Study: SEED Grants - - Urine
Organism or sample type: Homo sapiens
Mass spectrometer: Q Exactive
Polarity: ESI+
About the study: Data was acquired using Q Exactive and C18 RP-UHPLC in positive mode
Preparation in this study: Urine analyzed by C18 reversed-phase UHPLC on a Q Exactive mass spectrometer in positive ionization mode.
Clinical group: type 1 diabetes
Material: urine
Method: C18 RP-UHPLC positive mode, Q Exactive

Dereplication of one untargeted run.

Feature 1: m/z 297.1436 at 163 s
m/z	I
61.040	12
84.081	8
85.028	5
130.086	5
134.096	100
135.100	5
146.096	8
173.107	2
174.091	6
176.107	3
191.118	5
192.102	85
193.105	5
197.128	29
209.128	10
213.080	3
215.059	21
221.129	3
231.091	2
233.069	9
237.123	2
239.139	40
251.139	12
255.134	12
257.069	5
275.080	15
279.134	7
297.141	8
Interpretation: Ion C14H21N2O5+, likely [M+H]+ of C14H20N2O5; structure open. Confidence 0.97.
Candidates for C14H20N2O5 [M+H]+, with the chance of each: CC(=O)NC(CCCCn1cccc1C(=O)CO)C(=O)O (in silico) 0.11 | CC(=O)NC(CCCCn1c(C=O)ccc1CO)C(=O)O (in silico) 0.03 | not listed 0.86
Peaks: 297.141 C14H21N2O5+ precursor | 279.134 C14H19N2O4+ (H2O lost) | 255.134 C12H19N2O4+ (C2H2O lost) | 251.139 C13H19N2O3+ (CH2O2 lost) | 239.139 C12H19N2O3+ (C2H2O2 lost) | 209.128 C11H17N2O2+ (C3H4O3 lost) | 197.128 C10H17N2O2+ (C4H4O3 lost) | 192.102 C11H14NO2+ (C3H7NO3 lost) | 191.118 C11H15N2O+ (C3H6O4 lost) | 174.091 C11H12NO+ (C3H9NO4 lost) | 146.096 C10H12N+ (C4H9NO5 lost) | 134.096 C9H12N+ (C5H9NO5 lost) | 130.086 C6H12NO2+ (C8H9NO3 lost) | 85.028 C4H5O2+ | 84.081 C5H10N+

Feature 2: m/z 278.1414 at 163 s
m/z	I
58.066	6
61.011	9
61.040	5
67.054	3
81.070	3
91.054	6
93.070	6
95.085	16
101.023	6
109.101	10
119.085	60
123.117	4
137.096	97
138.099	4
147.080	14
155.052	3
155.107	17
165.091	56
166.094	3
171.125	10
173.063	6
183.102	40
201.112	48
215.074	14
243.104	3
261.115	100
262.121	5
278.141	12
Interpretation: The ion is C12H24NO4S+. Confidence 0.99.
Peaks: 278.141 C12H24NO4S+ precursor | 261.115 C12H21O4S+ (NH3 lost) | 215.074 C10H15O3S+ (C2H9NO lost) | 201.112 C10H17O4+ (C2H7NS lost) | 183.102 C10H15O3+ (C2H9NOS lost) | 173.063 C8H13O2S+ (C4H11NO2 lost) | 165.091 C10H13O2+ (C2H11NO2S lost) | 155.107 C9H15O2+ (C3H9NO2S lost) | 147.080 C10H11O+ (C2H13NO3S lost) | 137.096 C9H13O+ (C3H11NO3S lost) | 123.117 C9H15+ (C3H9NO4S lost) | 119.085 C9H11+ (C3H13NO4S lost) | 109.101 C8H13+ (C4H11NO4S lost) | 101.023 C4H5O3+ (C8H19NOS lost) | 95.085 C7H11+ (C5H13NO4S lost) | 93.070 C7H9+ (C5H15NO4S lost) | 91.054 C7H7+ (C5H17NO4S lost) | 61.011 C2H5S+

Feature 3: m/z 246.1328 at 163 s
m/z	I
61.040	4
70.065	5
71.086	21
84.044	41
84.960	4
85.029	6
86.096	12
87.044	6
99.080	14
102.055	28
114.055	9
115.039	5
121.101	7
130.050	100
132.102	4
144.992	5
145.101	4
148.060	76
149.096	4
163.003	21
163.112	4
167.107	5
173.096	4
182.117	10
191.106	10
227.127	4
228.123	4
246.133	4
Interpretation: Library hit: Glu-C6:0; C11H19NO5; [M+H]+; CCCCCC(=O)NC(CCC(=O)O)C(=O)O. Regioisomers cannot be ruled out by MS2.
Peaks: 246.133 C11H20NO5+ precursor | 228.123 C11H18NO4+ (H2O lost) | 182.117 C10H16NO2+ (CH2O2 + H2O lost) | 167.107 C10H15O2+ (CH5NO3 lost) | 149.096 C10H13O+ (CH7NO4 lost) | 148.060 C5H10NO4+ (C6H10O lost) | 132.102 C6H14NO2+ (C5H6O3 lost) | 130.050 C5H8NO3+ (C6H12O2 lost) | 121.101 C9H13+ (C2H7NO5 lost) | 115.039 C5H7O3+ (C6H13NO2 lost) | 114.055 C5H8NO2+ (C6H12O3 lost) | 102.055 C4H8NO2+ (C7H12O3 lost) | 99.080 C6H11O+ (C5H9NO4 lost) | 87.044 C4H7O2+ (C7H13NO3 lost) | 86.096 C5H12N+ (C6H8O5 lost) | 84.044 C4H6NO+ (C7H14O4 lost) | 71.086 C5H11+ (C6H9NO5 lost)

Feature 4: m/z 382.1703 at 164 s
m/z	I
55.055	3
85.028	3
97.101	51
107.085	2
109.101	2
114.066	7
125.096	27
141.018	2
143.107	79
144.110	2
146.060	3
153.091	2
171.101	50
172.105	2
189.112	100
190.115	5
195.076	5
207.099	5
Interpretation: Ion C15H28NO10+, likely [M+NH4]+ of C15H24O10; structure open. Confidence 0.97.
Peaks: 189.112 C9H17O4+ (C6H11NO6 lost) | 171.101 C9H15O3+ | 143.107 C8H15O2+ | 125.096 C8H13O+ | 97.101 C7H13+

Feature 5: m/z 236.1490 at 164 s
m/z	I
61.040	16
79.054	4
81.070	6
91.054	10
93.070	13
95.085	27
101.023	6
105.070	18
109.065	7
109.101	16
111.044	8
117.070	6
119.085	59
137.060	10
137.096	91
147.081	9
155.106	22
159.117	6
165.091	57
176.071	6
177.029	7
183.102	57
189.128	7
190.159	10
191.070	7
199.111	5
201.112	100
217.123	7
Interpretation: Ion C10H22NO5+, likely [M+NH4]+ of C10H18O5; structure open. Likely class: Hydroxy acids and derivatives. Confidence 0.98.
Candidates for C10H18O5 [M+NH4]+, with the chance of each: Hydroxysebacic acid, O=C(O)CCCCCCC(O)CC(=O)O 0.20 | 4-hydroxydecanedioic acid, O=C(O)CCCCCC(O)CCC(=O)O 0.04 | not listed 0.76
Peaks: 201.112 C10H17O4+ (H2O + NH3 lost) | 183.102 C10H15O3+ (2 H2O + NH3 lost) | 165.091 C10H13O2+ (H9NO3 lost) | 155.106 C9H15O2+ (CH7NO3 lost) | 147.081 C10H11O+ (H11NO4 lost) | 137.096 C9H13O+ (CH9NO4 lost) | 137.060 C8H9O2+ (C2H13NO3 lost) | 119.085 C9H11+ (CH11NO5 lost) | 117.070 C9H9+ (CH13NO5 lost) | 111.044 C6H7O2+ (C4H15NO3 lost) | 109.101 C8H13+ (C2H9NO5 lost) | 109.065 C7H9O+ (C3H13NO4 lost) | 105.070 C8H9+ (C2H13NO5 lost) | 101.023 C4H5O3+ (C6H17NO2 lost) | 95.085 C7H11+ (C3H11NO5 lost) | 93.070 C7H9+ (C3H13NO5 lost) | 91.054 C7H7+ (C3H15NO5 lost) | 81.070 C6H9+ (C4H13NO5 lost)

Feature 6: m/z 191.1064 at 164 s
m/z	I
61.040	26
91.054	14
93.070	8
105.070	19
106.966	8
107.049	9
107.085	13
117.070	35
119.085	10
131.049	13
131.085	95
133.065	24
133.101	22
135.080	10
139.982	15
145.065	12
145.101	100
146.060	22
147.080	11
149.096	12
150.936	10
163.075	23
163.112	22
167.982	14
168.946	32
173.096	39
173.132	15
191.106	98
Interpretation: The ion is C12H15O2+. Confidence 1.00.
Peaks: 191.106 C12H15O2+ precursor | 173.096 C12H13O+ (H2O lost) | 163.112 C11H15O+ (CO lost) | 163.075 C10H11O2+ (C2H4 lost) | 149.096 C10H13O+ (C2H2O lost) | 147.080 C10H11O+ (C2H4O lost) | 145.101 C11H13+ (CH2O2 lost) | 145.065 C10H9O+ (C2H6O lost) | 135.080 C9H11O+ (C3H4O lost) | 133.101 C10H13+ (C2H2O2 lost) | 133.065 C9H9O+ (C3H6O lost) | 131.085 C10H11+ (C2H4O2 lost) | 131.049 C9H7O+ (C3H8O lost) | 119.085 C9H11+ (C3H4O2 lost) | 117.070 C9H9+ (C3H6O2 lost) | 107.085 C8H11+ (C4H4O2 lost) | 107.049 C7H7O+ (C5H8O lost) | 105.070 C8H9+ (C4H6O2 lost) | 93.070 C7H9+ (C5H6O2 lost) | 91.054 C7H7+ (C5H8O2 lost)

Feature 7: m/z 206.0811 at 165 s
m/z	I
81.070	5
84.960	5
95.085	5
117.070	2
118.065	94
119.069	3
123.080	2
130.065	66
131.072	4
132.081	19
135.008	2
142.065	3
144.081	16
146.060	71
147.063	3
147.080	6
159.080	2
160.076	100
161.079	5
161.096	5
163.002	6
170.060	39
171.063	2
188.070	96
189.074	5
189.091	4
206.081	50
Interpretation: Putatively Indolelactic acid (C11H11NO3, [M+H]+): O=C(O)C(O)Cc1c[nH]c2ccccc12.
Peaks: 206.081 C11H12NO3+ precursor | 188.070 C11H10NO2+ (H2O lost) | 170.060 C11H8NO+ (2 H2O lost) | 160.076 C10H10NO+ (CH2O2 lost) | 146.060 C9H8NO+ (C2H4O2 lost) | 144.081 C10H10N+ (CH2O3 lost) | 142.065 C10H8N+ (CH2O2 + H2O lost) | 132.081 C9H10N+ (C2H2O3 lost) | 130.065 C9H8N+ indolylmethyl (quinolinium) | 118.065 C8H8N+ (C3H4O3 lost) | 117.070 C9H9+ (C2H3NO3 lost)

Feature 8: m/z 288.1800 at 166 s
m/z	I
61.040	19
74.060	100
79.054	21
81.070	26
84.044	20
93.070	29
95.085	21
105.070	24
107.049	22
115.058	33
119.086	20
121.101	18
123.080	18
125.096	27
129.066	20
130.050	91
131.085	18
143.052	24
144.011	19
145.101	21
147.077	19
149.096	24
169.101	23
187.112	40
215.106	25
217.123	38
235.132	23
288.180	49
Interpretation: The ion is C14H26NO5+. Confidence 0.97.
Peaks: 288.180 C14H26NO5+ precursor | 235.132 C14H19O3+ (2 H2O + NH3 lost) | 217.123 C14H17O2+ (H9NO3 lost) | 187.112 C13H15O+ (CH11NO4 lost) | 169.101 C13H13+ (CH13NO5 lost) | 149.096 C10H13O+ (C4H13NO4 lost) | 145.101 C11H13+ (C3H13NO5 lost) | 131.085 C10H11+ (C4H15NO5 lost) | 125.096 C8H13O+ (C6H13NO4 lost) | 123.080 C8H11O+ (C6H15NO4 lost) | 121.101 C9H13+ (C5H13NO5 lost) | 119.086 C9H11+ (C5H15NO5 lost) | 107.049 C7H7O+ (C7H19NO4 lost) | 105.070 C8H9+ (C6H17NO5 lost) | 95.085 C7H11+ (C7H15NO5 lost) | 93.070 C7H9+ (C7H17NO5 lost) | 81.070 C6H9+ | 79.054 C6H7+
